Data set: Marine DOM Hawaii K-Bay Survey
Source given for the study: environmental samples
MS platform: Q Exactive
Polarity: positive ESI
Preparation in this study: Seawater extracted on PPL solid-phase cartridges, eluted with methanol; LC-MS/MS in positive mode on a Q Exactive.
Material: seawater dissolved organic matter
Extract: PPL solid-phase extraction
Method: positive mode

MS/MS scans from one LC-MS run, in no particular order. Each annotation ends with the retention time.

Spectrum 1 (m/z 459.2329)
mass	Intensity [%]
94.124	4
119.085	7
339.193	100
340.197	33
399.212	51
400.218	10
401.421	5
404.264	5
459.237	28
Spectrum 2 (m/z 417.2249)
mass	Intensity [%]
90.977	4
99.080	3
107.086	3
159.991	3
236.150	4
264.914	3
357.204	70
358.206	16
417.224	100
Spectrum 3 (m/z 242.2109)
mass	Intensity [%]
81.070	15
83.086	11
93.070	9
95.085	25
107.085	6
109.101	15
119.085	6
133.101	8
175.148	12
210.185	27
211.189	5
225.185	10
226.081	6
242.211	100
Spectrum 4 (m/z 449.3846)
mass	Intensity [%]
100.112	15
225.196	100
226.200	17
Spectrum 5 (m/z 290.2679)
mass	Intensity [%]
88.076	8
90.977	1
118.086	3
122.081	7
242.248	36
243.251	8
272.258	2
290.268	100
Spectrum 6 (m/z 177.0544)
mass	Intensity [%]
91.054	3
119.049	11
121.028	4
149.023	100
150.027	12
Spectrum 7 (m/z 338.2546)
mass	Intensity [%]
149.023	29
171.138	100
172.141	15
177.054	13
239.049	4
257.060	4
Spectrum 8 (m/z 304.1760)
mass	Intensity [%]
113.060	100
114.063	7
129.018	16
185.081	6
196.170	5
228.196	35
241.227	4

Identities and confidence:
1 (459.2329): Likely formula C24H36O7 ([M+Na]+, ion C24H36NaO7+). It comes off at 8.33 min.
Fragment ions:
119.085 = C9H11+
339.193 = C20H28NaO3+ (C4H8O4 lost)
399.212 = C22H32NaO5+ (C2H4O2 lost)
459.237 = C24H36NaO7+ (precursor)
2 (417.2249): Likely formula C22H34O6 ([M+Na]+, ion C22H34NaO6+). Class: Prenol lipids. It comes off at 9.23 min.
Fragment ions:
107.086 = C8H11+
357.204 = C20H30NaO4+ (C2H4O2 lost)
417.224 = C22H34NaO6+ (precursor)
3 (242.2109): Ion formula C14H28NO2+; adduct and structure open. It comes off at 9.34 min.
Fragment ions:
81.070 = C6H9+ (C8H19NO2 lost)
83.086 = C6H11+ (C8H17NO2 lost)
93.070 = C7H9+ (C7H19NO2 lost)
95.085 = C7H11+ (C7H17NO2 lost)
107.085 = C8H11+ (C6H17NO2 lost)
109.101 = C8H13+ (C6H15NO2 lost)
119.085 = C9H11+ (C5H17NO2 lost)
133.101 = C10H13+ (C4H15NO2 lost)
175.148 = C13H19+ (CH9NO2 lost)
210.185 = C13H24NO+ (CH4O lost)
225.185 = C14H25O2+ (NH3 lost)
242.211 = C14H28NO2+ (precursor)
4 (449.3846): Ion formula C26H49N4O2+; adduct and structure open. It comes off at 8.51 min.
Fragment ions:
100.112 = C6H14N+
225.196 = C13H25N2O+
5 (290.2679): Likely formula C16H35NO3 ([M+H]+, ion C16H36NO3+). Class: Organonitrogen compounds. It comes off at 8.75 min.
Fragment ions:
88.076 = C4H10NO+
118.086 = C5H12NO2+ (C11H24O lost)
122.081 = C4H12NO3+ (C12H24 lost)
242.248 = C15H32NO+ (CH4O2 lost)
272.258 = C16H34NO2+ (H2O lost)
290.268 = C16H36NO3+ (precursor)
Chance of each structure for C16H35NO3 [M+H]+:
N,N-bis(2-hydroxyethyl)dodecan-1-amine oxide, CCCCCCCCCCCC[N+]([O-])(CCO)CCO 0.46
something else 0.54
6 (177.0544): Ion formula C10H9O3+; adduct and structure open. May be an in-source fragment. It comes off at 8.73 min.
Fragment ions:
119.049 = C8H7O+ (C2H2O2 lost)
149.023 = C8H5O3+ (C2H4 lost)
7 (338.2546): Likely formula C16H32O6 ([M+NH4]+, ion C16H36NO6+). It comes off at 8.74 min.
Fragment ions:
171.138 = C10H19O2+ (C6H17NO4 lost)
Chance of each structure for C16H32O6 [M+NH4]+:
2-[2-[2-(2-hydroxyethoxy)ethoxy]ethoxy]ethyl octanoate, CCCCCCCC(=O)OCCOCCOCCOCCO 0.23
something else 0.77
8 (304.1760): Ion formula C14H26NO6+; adduct and structure open. It comes off at 8.56 min.
Fragment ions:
113.060 = C6H9O2+ (C8H17NO4 lost)
129.018 = C5H5O4+ (C9H21NO2 lost)
185.081 = C9H13O4+ (C5H13NO2 lost)
196.170 = C12H22NO+ (C2H4O5 lost)
